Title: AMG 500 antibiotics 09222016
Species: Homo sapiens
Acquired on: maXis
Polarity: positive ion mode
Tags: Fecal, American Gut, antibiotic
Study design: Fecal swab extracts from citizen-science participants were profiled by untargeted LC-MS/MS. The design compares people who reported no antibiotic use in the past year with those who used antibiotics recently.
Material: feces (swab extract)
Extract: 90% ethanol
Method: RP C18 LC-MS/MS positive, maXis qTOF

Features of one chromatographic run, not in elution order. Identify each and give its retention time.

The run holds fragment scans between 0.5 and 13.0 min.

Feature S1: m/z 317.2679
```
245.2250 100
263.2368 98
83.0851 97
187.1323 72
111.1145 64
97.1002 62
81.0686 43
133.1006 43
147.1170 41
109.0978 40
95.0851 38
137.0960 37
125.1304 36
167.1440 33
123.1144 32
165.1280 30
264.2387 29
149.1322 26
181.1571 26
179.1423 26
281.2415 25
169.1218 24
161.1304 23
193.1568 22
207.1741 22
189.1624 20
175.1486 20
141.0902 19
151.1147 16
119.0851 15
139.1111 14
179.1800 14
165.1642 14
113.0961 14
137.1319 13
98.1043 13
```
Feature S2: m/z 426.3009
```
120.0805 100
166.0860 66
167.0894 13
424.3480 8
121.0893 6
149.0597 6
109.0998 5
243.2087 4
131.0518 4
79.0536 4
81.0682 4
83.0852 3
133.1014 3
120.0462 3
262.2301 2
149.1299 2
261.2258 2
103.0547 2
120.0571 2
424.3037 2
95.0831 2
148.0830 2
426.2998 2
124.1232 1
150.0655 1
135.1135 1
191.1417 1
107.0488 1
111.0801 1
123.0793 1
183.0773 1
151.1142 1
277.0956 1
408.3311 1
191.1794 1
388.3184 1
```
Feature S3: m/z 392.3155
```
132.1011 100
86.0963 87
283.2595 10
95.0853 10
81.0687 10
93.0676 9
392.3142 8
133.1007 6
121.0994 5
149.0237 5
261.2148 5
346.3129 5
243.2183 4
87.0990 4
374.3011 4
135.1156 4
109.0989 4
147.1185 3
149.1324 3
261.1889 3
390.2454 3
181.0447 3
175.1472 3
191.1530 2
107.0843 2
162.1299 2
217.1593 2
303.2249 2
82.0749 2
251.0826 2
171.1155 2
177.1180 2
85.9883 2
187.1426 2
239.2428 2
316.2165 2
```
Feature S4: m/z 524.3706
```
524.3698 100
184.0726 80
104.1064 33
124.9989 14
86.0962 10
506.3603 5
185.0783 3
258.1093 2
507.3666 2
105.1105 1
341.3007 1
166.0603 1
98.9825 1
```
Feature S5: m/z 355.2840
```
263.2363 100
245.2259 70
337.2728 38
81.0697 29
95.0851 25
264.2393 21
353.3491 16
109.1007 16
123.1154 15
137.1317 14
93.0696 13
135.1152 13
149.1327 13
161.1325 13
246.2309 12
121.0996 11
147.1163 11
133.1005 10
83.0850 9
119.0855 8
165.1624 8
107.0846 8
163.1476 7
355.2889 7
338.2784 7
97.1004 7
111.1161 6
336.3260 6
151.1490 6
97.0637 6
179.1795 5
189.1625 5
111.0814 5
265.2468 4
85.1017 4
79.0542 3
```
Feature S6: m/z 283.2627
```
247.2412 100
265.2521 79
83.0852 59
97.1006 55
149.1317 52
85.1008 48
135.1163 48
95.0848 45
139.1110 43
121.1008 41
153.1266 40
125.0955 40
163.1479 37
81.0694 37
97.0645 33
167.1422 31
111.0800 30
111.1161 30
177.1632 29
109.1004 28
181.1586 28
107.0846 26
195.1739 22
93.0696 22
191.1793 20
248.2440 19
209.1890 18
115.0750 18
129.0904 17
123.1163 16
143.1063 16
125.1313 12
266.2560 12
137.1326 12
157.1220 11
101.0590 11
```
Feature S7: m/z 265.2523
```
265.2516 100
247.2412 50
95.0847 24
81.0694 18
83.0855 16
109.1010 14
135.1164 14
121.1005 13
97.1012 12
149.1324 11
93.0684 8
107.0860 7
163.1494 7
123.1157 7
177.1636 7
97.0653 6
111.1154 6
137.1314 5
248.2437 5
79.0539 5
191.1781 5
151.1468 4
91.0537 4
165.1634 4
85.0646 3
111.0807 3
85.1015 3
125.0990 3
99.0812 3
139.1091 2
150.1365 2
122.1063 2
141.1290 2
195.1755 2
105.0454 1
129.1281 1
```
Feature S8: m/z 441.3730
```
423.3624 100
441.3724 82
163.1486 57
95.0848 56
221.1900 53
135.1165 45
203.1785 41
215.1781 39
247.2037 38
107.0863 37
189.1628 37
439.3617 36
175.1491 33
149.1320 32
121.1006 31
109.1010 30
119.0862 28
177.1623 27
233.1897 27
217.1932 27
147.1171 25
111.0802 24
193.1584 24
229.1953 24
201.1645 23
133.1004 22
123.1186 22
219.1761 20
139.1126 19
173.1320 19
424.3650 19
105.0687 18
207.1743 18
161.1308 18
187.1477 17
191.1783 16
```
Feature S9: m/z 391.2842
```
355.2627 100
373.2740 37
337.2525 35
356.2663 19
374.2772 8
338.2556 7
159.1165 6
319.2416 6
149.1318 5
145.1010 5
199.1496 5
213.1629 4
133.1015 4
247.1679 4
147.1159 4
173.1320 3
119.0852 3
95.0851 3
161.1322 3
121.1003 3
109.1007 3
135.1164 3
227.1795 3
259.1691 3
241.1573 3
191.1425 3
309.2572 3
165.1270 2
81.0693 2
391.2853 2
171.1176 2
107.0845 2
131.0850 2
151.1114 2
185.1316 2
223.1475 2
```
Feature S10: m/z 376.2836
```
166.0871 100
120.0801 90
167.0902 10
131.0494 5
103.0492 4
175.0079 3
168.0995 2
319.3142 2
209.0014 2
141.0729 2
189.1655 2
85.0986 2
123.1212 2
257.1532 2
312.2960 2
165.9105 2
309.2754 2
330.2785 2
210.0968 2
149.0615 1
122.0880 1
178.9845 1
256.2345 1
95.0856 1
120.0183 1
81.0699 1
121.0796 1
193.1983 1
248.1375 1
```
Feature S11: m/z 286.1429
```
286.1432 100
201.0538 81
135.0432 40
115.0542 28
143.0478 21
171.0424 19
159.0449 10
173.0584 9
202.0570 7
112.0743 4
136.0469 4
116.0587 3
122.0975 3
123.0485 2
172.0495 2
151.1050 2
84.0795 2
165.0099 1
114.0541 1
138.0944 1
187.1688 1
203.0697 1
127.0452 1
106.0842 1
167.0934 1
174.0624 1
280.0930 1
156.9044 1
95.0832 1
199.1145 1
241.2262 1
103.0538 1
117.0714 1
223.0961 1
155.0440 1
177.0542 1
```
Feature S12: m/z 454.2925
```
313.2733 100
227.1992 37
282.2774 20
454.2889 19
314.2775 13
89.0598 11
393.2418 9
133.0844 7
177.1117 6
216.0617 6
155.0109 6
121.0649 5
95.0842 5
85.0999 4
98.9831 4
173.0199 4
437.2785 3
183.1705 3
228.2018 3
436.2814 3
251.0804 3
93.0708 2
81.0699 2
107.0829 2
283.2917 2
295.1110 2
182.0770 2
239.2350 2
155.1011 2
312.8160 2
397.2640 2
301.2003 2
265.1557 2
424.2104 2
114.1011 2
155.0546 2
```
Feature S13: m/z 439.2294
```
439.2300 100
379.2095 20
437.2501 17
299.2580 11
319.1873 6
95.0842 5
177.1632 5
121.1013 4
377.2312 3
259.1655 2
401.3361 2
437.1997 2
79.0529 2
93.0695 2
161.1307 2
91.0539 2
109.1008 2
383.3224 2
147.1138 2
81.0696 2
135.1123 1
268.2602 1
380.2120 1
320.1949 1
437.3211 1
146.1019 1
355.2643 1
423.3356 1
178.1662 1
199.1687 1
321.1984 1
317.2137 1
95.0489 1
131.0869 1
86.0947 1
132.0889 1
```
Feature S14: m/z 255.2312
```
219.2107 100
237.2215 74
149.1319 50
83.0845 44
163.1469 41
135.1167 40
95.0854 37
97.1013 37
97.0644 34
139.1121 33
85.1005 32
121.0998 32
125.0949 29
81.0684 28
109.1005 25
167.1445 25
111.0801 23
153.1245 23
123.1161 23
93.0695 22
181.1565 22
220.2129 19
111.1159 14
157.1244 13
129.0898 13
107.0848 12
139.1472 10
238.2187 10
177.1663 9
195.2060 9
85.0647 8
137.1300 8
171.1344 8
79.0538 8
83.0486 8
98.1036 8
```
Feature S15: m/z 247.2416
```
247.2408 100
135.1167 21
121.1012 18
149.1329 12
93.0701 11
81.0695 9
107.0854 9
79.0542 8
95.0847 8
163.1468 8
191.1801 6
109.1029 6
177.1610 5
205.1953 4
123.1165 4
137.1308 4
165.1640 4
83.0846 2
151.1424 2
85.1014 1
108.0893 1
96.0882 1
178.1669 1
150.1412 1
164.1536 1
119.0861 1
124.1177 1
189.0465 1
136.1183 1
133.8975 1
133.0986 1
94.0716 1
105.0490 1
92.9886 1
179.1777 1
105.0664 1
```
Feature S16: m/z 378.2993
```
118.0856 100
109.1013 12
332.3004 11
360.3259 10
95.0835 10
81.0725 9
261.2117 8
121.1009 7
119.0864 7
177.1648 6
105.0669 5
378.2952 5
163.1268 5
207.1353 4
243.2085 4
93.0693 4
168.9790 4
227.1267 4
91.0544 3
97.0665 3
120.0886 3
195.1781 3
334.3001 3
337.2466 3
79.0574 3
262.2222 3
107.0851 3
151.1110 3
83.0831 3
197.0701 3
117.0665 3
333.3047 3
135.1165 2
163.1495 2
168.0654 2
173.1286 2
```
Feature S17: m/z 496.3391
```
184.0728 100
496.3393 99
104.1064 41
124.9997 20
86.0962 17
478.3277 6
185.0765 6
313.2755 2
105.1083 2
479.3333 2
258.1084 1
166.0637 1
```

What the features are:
S1 (317.2679): Likely formula C18H36O4 ([M+H]+, ion C18H37O4+). Likely class: Fatty Acyls. It comes off at 228 s.
Annotated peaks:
  m/z 263.2368 C18H31O+ (3 H2O lost)
  m/z 245.2250 C18H29+ (H8O4 lost)
  m/z 187.1323 C10H19O3+ (C8H18O lost)
  m/z 169.1218 C10H17O2+ (C8H20O2 lost)
  m/z 149.1322 C11H17+ (C7H20O4 lost)
  m/z 147.1170 C11H15+ (C7H22O4 lost)
  m/z 141.0902 C8H13O2+ (C10H24O2 lost)
  m/z 139.1111 C9H15O+ (C9H22O3 lost)
  m/z 137.1319 C10H17+ (C8H20O4 lost)
  m/z 137.0960 C9H13O+ (C9H24O3 lost)
  m/z 133.1006 C10H13+ (C8H24O4 lost)
  m/z 119.0851 C9H11+ (C9H26O4 lost)
  m/z 113.0961 C7H13O+
  m/z 97.1002 C7H13+
  m/z 95.0851 C7H11+
  m/z 83.0851 C6H11+
  m/z 81.0686 C6H9+
S2 (426.3009): Likely formula C27H39NO3 ([M+H]+, ion C27H40NO3+). Likely class: Carboxylic acids and derivatives. It comes off at 326 s.
Annotated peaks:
  m/z 426.2998 C27H40NO3+ precursor
  m/z 243.2087 C18H27+ (C9H13NO3 lost)
  m/z 166.0860 C9H12NO2+
  m/z 149.0597 C9H9O2+
  m/z 120.0805 C8H10N+
  m/z 79.0536 C6H7+
S3 (392.3155): Likely formula C24H41NO3 ([M+H]+, ion C24H42NO3+). Likely class: Carboxylic acids and derivatives. It comes off at 321 s.
Annotated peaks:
  m/z 392.3142 C24H42NO3+ precursor
  m/z 149.0237 C8H5O3+
  m/z 133.1007 C10H13+
  m/z 132.1011 C6H14NO2+
  m/z 95.0853 C7H11+
  m/z 86.0963 C5H12N+
  m/z 81.0687 C6H9+
S4 (524.3706): lysophosphatidylcholine; LPC 18:0; C26H54NO7P; [M+H]+. It comes off at 297 s.
Annotated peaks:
  m/z 524.3698 C26H55NO7P+ precursor
  m/z 506.3603 C26H53NO6P+ (H2O lost)
  m/z 184.0726 C5H15NO4P+
  m/z 124.9989 C2H6O4P+
  m/z 104.1064 C5H14NO+
  m/z 86.0962 C5H12N+
S5 (355.2840): C21H38O4, seen as [M+H]+: MG 18:2. (monoacylglycerol). It comes off at 315 s.
Annotated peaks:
  m/z 337.2728 C21H37O3+ (H2O lost)
  m/z 263.2363 C18H31O+ (C3H8O3 lost)
  m/z 245.2259 C18H29+ (C3H10O4 lost)
  m/z 189.1625 C14H21+ (C7H18O4 lost)
  m/z 179.1795 C13H23+ (C8H16O4 lost)
  m/z 165.1624 C12H21+ (C9H18O4 lost)
  m/z 163.1476 C12H19+ (C9H20O4 lost)
  m/z 161.1325 C12H17+ (C9H22O4 lost)
  m/z 149.1327 C11H17+
  m/z 147.1163 C11H15+
  m/z 137.1317 C10H17+
  m/z 133.1005 C10H13+
  m/z 119.0855 C9H11+
  m/z 111.1161 C8H15+
  m/z 109.1007 C8H13+
  m/z 107.0846 C8H11+
  m/z 97.1004 C7H13+
  m/z 97.0637 C6H9O+
  m/z 95.0851 C7H11+
  m/z 93.0696 C7H9+
  m/z 85.1017 C6H13+
  m/z 83.0850 C6H11+
  m/z 81.0697 C6H9+
  m/z 79.0542 C6H7+
S6 (283.2627): Ion formula C18H35O2+; adduct and structure open. It comes off at 295 s.
Annotated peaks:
  m/z 265.2521 C18H33O+ (H2O lost)
  m/z 247.2412 C18H31+ (2 H2O lost)
  m/z 209.1890 C14H25O+ (C4H10O lost)
  m/z 195.1739 C13H23O+ (C5H12O lost)
  m/z 181.1586 C12H21O+ (C6H14O lost)
  m/z 167.1422 C11H19O+ (C7H16O lost)
  m/z 157.1220 C9H17O2+ (C9H18 lost)
  m/z 153.1266 C10H17O+ (C8H18O lost)
  m/z 149.1317 C11H17+ (C7H18O2 lost)
  m/z 143.1063 C8H15O2+ (C10H20 lost)
  m/z 139.1110 C9H15O+ (C9H20O lost)
  m/z 137.1326 C10H17+ (C8H18O2 lost)
  m/z 135.1163 C10H15+ (C8H20O2 lost)
  m/z 129.0904 C7H13O2+ (C11H22 lost)
  m/z 125.1313 C9H17+ (C9H18O2 lost)
  m/z 125.0955 C8H13O+ (C10H22O lost)
  m/z 123.1163 C9H15+ (C9H20O2 lost)
  m/z 121.1008 C9H13+ (C9H22O2 lost)
  m/z 115.0750 C6H11O2+ (C12H24 lost)
  m/z 111.1161 C8H15+ (C10H20O2 lost)
  m/z 111.0800 C7H11O+ (C11H24O lost)
  m/z 109.1004 C8H13+ (C10H22O2 lost)
  m/z 107.0846 C8H11+ (C10H24O2 lost)
  m/z 101.0590 C5H9O2+ (C13H26 lost)
  m/z 97.1006 C7H13+ (C11H22O2 lost)
  m/z 97.0645 C6H9O+ (C12H26O lost)
  m/z 95.0848 C7H11+ (C11H24O2 lost)
  m/z 93.0696 C7H9+ (C11H26O2 lost)
  m/z 85.1008 C6H13+ (C12H22O2 lost)
  m/z 83.0852 C6H11+
  m/z 81.0694 C6H9+
S7 (265.2523): Ion formula C18H33O+; adduct and structure open. Likely class: Fatty Acyls. It comes off at 295 s.
Annotated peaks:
  m/z 265.2516 C18H33O+ precursor
  m/z 247.2412 C18H31+ (H2O lost)
  m/z 191.1781 C14H23+ (C4H10O lost)
  m/z 177.1636 C13H21+ (C5H12O lost)
  m/z 165.1634 C12H21+ (C6H12O lost)
  m/z 151.1468 C11H19+ (C7H14O lost)
  m/z 149.1324 C11H17+ (C7H16O lost)
  m/z 137.1314 C10H17+ (C8H16O lost)
  m/z 135.1164 C10H15+ (C8H18O lost)
  m/z 123.1157 C9H15+ (C9H18O lost)
  m/z 121.1005 C9H13+ (C9H20O lost)
  m/z 111.0807 C7H11O+ (C11H22 lost)
  m/z 109.1010 C8H13+ (C10H20O lost)
  m/z 107.0860 C8H11+ (C10H22O lost)
  m/z 97.1012 C7H13+ (C11H20O lost)
  m/z 97.0653 C6H9O+ (C12H24 lost)
  m/z 95.0847 C7H11+ (C11H22O lost)
  m/z 91.0537 C7H7+ (C11H26O lost)
  m/z 85.1015 C6H13+ (C12H20O lost)
  m/z 85.0646 C5H9O+ (C13H24 lost)
  m/z 83.0855 C6H11+ (C12H22O lost)
  m/z 81.0694 C6H9+ (C12H24O lost)
  m/z 79.0539 C6H7+ (C12H26O lost)
S8 (441.3730): Ion formula C30H49O2+; adduct and structure open. Likely class: Prenol lipids. It comes off at 317 s.
Annotated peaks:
  m/z 441.3724 C30H49O2+ precursor
  m/z 423.3624 C30H47O+ (H2O lost)
  m/z 247.2037 C17H27O+ (C13H22O lost)
  m/z 233.1897 C16H25O+
  m/z 229.1953 C17H25+
  m/z 221.1900 C15H25O+
  m/z 215.1781 C16H23+
  m/z 207.1743 C14H23O+
  m/z 203.1785 C15H23+
  m/z 193.1584 C13H21O+
  m/z 191.1783 C14H23+
  m/z 189.1628 C14H21+
  m/z 187.1477 C14H19+
  m/z 177.1623 C13H21+
  m/z 173.1320 C13H17+
  m/z 149.1320 C11H17+
  m/z 147.1171 C11H15+
  m/z 135.1165 C10H15+
  m/z 133.1004 C10H13+
  m/z 121.1006 C9H13+
  m/z 111.0802 C7H11O+
  m/z 109.1010 C8H13+
  m/z 105.0687 C8H9+
  m/z 95.0848 C7H11+
S9 (391.2842): Ion formula C24H39O4+; adduct and structure open. Likely class: Steroids and steroid derivatives. It comes off at 205 s.
Annotated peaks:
  m/z 391.2853 C24H39O4+ precursor
  m/z 373.2740 C24H37O3+ (H2O lost)
  m/z 355.2627 C24H35O2+ (2 H2O lost)
  m/z 337.2525 C24H33O+ (3 H2O lost)
  m/z 319.2416 C24H31+ (H8O4 lost)
  m/z 213.1629 C16H21+ (C8H18O4 lost)
  m/z 159.1165 C12H15+
  m/z 149.1318 C11H17+
  m/z 145.1010 C11H13+
  m/z 133.1015 C10H13+
S10 (376.2836): [M+H]+ of N-Tetradecanoylphenylalanine (C23H37NO3); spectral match. CCCCCCCCCCCCCC(=O)NC(Cc1ccccc1)C(=O)O Chain isomers are possible. It comes off at 327 s.
Annotated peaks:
  m/z 131.0494 C9H7O+
  m/z 120.0801 C8H10N+
  m/z 95.0856 C7H11+
  m/z 81.0699 C6H9+
S11 (286.1429): [M+H]+ of Piperine (C17H19NO3); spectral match. O=C(C=CC=Cc1ccc2c(c1)OCO2)N1CCCCC1 Regioisomers cannot be ruled out by MS2. Compound class: Alkaloids and derivatives. It comes off at 213 s.
Annotated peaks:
  m/z 286.1432 C17H20NO3+ precursor
  m/z 201.0538 C12H9O3+ (*C(=O)C=CC=Cc1ccc2c(c1)OCO2)
  m/z 173.0584 C11H9O2+ (*C=CC=Cc1ccc2c(c1)OCO2)
  m/z 143.0478 C10H7O+ (C7H13NO2 lost)
  m/z 135.0432 C8H7O2+ (C9H13NO lost)
  m/z 115.0542 C9H7+ (C8H13NO3 lost)
  m/z 112.0743 C6H10NO+ (*C(=O)N1CCCCC1)
  m/z 103.0538 C8H7+ (C9H13NO3 lost)
  m/z 84.0795 C5H10N+ tetrahydropyridinium (piperidine type)
S12 (454.2925): [M+H]+ of LPE 16:0, C21H44NO7P (rule-based lipid annotation). Branching and the place of the chain on the backbone are not determined. It comes off at 248 s.
Annotated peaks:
  m/z 454.2889 C21H45NO7P+ precursor
  m/z 313.2733 C19H37O3+ (C2H8NO4P lost)
  m/z 282.2774 C18H36NO+ (C3H9O6P lost)
  m/z 227.1992 C14H27O2+
  m/z 216.0617 C5H15NO6P+
  m/z 177.1117 C8H17O4+
  m/z 121.0649 C8H9O+
  m/z 98.9831 H4O4P+
  m/z 95.0842 C7H11+
  m/z 89.0598 C4H9O2+
  m/z 85.0999 C6H13+
S13 (439.2294): Likely formula C21H36O8 ([M+Na]+, ion C21H36NaO8+). It comes off at 228 s.
Annotated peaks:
  m/z 439.2300 C21H36NaO8+ precursor
  m/z 319.1873 C17H28NaO4+ (C4H8O4 lost)
  m/z 299.2580 C18H35O3+ (C3HNaO5 lost)
  m/z 259.1655 C15H24NaO2+ (C6H12O6 lost)
  m/z 199.1687 C12H23O2+
  m/z 177.1632 C13H21+
  m/z 121.1013 C9H13+
  m/z 109.1008 C8H13+
  m/z 95.0842 C7H11+
  m/z 95.0489 C6H7O+
  m/z 93.0695 C7H9+
  m/z 91.0539 C7H7+
  m/z 81.0696 C6H9+
S14 (255.2312): Ion formula C16H31O2+; adduct and structure open. It comes off at 251 s.
Annotated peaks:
  m/z 237.2215 C16H29O+ (H2O lost)
  m/z 219.2107 C16H27+ (2 H2O lost)
  m/z 139.1472 C10H19+ (C6H12O2 lost)
  m/z 139.1121 C9H15O+ (C7H16O lost)
  m/z 135.1167 C10H15+ (C6H16O2 lost)
  m/z 129.0898 C7H13O2+ (C9H18 lost)
  m/z 125.0949 C8H13O+ (C8H18O lost)
  m/z 123.1161 C9H15+ (C7H16O2 lost)
  m/z 121.0998 C9H13+ (C7H18O2 lost)
  m/z 111.1159 C8H15+ (C8H16O2 lost)
  m/z 111.0801 C7H11O+ (C9H20O lost)
  m/z 109.1005 C8H13+ (C8H18O2 lost)
  m/z 107.0848 C8H11+ (C8H20O2 lost)
  m/z 97.1013 C7H13+ (C9H18O2 lost)
  m/z 97.0644 C6H9O+ (C10H22O lost)
  m/z 95.0854 C7H11+ (C9H20O2 lost)
  m/z 93.0695 C7H9+ (C9H22O2 lost)
  m/z 85.1005 C6H13+ (C10H18O2 lost)
  m/z 85.0647 C5H9O+ (C11H22O lost)
  m/z 83.0845 C6H11+ (C10H20O2 lost)
  m/z 83.0486 C5H7O+ (C11H24O lost)
  m/z 79.0538 C6H7+ (C10H24O2 lost)
S15 (247.2416): Ion formula C18H31+; adduct and structure open. It comes off at 294 s.
Annotated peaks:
  m/z 247.2408 C18H31+ precursor
  m/z 205.1953 C15H25+ (C3H6 lost)
  m/z 165.1640 C12H21+ (C6H10 lost)
  m/z 163.1468 C12H19+ (C6H12 lost)
  m/z 149.1329 C11H17+ (C7H14 lost)
  m/z 135.1167 C10H15+ (C8H16 lost)
  m/z 123.1165 C9H15+ (C9H16 lost)
  m/z 121.1012 C9H13+ (C9H18 lost)
  m/z 107.0854 C8H11+ (C10H20 lost)
  m/z 95.0847 C7H11+ (C11H20 lost)
  m/z 93.0701 C7H9+ (C11H22 lost)
  m/z 85.1014 C6H13+ (C12H18 lost)
  m/z 83.0846 C6H11+ (C12H20 lost)
  m/z 81.0695 C6H9+ (C12H22 lost)
  m/z 79.0542 C6H7+ (C12H24 lost)
S16 (378.2993): Ion formula C23H40NO3+; adduct and structure open. Likely class: Carboxylic acids and derivatives. It comes off at 309 s.
Annotated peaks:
  m/z 378.2952 C23H40NO3+ precursor
  m/z 121.1009 C9H13+
  m/z 118.0856 C5H12NO2+
  m/z 109.1013 C8H13+
S17 (496.3391): LPC 16:0, C24H50NO7P, [M+H]+; lysophosphatidylcholine by its class-specific fragments. It comes off at 259 s.
Annotated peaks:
  m/z 496.3393 C24H51NO7P+ precursor
  m/z 478.3277 C24H49NO6P+ (H2O lost)
  m/z 184.0728 C5H15NO4P+
  m/z 124.9997 C2H6O4P+
  m/z 104.1064 C5H14NO+
  m/z 86.0962 C5H12N+
